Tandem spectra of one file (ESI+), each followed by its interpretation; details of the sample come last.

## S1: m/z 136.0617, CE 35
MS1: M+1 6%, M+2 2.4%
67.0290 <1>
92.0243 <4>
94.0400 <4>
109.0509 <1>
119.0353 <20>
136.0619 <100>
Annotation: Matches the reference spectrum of Adenine. Formula C5H5N5, ion [M+H]+, structure c12ncnc(N)c1nc[nH]2. Isomers are not excluded. Compound class: Organoheterocyclic compounds > Imidazopyrimidines. Retention time: 440 s.

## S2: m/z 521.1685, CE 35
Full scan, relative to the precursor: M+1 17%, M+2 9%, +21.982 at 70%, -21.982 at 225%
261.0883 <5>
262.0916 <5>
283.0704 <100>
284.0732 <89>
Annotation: Unassigned. Retention time: 441 s.

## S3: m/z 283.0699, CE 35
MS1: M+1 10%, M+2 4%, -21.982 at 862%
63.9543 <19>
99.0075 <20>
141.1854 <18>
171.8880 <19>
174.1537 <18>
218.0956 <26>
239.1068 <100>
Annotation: Not annotated. Retention time: 442 s.

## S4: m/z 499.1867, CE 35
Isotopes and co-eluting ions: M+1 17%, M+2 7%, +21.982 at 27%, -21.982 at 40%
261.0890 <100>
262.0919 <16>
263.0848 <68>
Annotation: [2M+Na]+ of C8H18N2O4S: 4-(2-Hydroxyethyl)-1-piperazineethanesulfonic acid, O=S(=O)(O)CCN1CCN(CCO)CC1. This ion alone may not settle the call. Retention time: 442 s.

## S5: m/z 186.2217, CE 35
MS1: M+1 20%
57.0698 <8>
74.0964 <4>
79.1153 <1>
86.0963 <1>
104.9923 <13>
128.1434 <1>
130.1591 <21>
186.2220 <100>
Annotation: The ion is C12H28N+. Retention time: 443 s.

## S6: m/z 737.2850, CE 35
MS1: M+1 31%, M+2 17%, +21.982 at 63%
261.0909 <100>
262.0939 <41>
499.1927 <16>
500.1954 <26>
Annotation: Unassigned. Retention time: 443 s.

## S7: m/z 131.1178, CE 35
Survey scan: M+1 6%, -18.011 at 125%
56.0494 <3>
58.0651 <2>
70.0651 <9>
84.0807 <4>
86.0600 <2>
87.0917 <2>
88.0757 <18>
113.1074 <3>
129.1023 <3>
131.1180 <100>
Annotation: Level 3: C6H14N2O | [M+H]+ | 1-Piperazineethanol or isomer | OCCN1CCNCC1. Retention time: 443 s.

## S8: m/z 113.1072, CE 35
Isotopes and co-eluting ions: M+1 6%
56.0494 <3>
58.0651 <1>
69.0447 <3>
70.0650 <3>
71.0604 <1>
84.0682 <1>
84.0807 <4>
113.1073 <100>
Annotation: Neutral formula C6H12N2 ([M+H]+); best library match 1,4-Diazabicyclo[2.2.2]octane, SMILES C1CN2CCN1CC2. Isomers are not excluded. Retention time: 443 s.

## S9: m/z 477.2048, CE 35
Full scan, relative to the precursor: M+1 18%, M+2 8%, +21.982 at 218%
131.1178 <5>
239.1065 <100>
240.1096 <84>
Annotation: The ion is C16H37N4O8S2+. Retention time: 443 s.

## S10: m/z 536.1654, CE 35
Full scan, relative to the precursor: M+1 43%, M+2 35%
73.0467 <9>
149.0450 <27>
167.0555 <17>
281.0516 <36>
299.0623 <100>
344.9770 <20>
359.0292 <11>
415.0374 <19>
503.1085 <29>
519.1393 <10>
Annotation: Unassigned. Retention time: 444 s.

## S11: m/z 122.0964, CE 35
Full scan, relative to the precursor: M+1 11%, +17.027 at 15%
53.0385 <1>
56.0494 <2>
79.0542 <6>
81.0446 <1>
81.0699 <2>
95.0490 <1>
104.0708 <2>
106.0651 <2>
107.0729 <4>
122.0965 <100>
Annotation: The ion is C8H12N+. Class: Pyridines and derivatives. Retention time: 444 s.

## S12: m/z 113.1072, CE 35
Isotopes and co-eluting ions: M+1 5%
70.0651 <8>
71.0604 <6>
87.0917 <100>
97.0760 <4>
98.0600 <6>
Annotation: The ion is C6H13N2+. Retention time: 445 s.

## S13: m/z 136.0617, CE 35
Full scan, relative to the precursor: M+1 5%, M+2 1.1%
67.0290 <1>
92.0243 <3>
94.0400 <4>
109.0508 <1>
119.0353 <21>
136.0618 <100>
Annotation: Adenine, C5H5N5, [M+H]+, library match (level 2). SMILES Nc1ncnc2[nH]cnc12 Isomers are not excluded. Retention time: 445 s.

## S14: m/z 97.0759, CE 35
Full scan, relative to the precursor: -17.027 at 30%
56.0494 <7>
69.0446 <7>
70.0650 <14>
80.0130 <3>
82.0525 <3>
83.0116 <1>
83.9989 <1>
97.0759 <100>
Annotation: The ion is C5H9N2+. Retention time: 446 s.

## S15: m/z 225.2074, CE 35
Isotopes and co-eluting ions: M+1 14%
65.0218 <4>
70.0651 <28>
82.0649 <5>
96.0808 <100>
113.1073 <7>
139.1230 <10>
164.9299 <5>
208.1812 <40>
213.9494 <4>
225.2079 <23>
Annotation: C12H25N4+; most likely C12H24N4 as [M+H]+. No structure assigned. Retention time: 446 s.
Structure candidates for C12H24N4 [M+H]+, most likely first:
CC1CC2NC(C)NC3NC(C)CC(N1)C23, p=18%
5,12-dimethyl-1,4,8,11-tetrazacyclotetradeca-4,11-diene, CC1=NCCNCCC(C)=NCCNCC1, p=8%
CC1CC2NC(C)CC3NC(C)CC(N1)N32, p=7%
none of these, p=67%

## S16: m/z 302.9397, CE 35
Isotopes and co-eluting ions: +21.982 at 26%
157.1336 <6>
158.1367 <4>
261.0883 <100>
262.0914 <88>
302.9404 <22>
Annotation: Unassigned. Retention time: 446 s.

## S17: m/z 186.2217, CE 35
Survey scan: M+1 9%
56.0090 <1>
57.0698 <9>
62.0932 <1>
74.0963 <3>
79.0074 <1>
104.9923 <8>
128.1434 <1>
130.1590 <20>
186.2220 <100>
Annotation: The ion is C12H28N+. Retention time: 447 s.

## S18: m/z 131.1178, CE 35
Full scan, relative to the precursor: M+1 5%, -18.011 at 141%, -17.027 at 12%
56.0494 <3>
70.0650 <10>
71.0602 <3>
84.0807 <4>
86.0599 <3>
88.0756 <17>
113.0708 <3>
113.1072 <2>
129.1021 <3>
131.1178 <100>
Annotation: The ion is C6H15N2O+. Class: Diazinanes. May be an in-source fragment. Retention time: 448 s.

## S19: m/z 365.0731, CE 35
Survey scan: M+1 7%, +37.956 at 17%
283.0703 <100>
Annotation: No annotation. Retention time: 448 s.

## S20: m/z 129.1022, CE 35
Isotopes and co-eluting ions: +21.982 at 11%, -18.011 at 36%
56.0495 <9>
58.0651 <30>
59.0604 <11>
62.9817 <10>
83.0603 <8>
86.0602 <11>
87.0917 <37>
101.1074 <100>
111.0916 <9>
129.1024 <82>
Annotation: C6H13N2O+; most likely C6H12N2O as [M+H]+. No structure assigned. Retention time: 448 s.
Structure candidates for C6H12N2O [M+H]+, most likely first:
4-methylpiperazine-1-carbaldehyde, CN1CCN(C=O)CC1, p=35%
1-Acetylpiperazine, CC(=O)N1CCNCC1, p=4%
none of these, p=61%

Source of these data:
Organism or sample type: Homo sapiens
Acquired on: Thermo Orbitrap Fusion Lumos Tribrid
Sample: method: HILIC positive mode; material: pre-infusion CD19 CAR-T cells; clinical group: leukemia; sample source: CAR-T cells; outcome: Long term responders
Project: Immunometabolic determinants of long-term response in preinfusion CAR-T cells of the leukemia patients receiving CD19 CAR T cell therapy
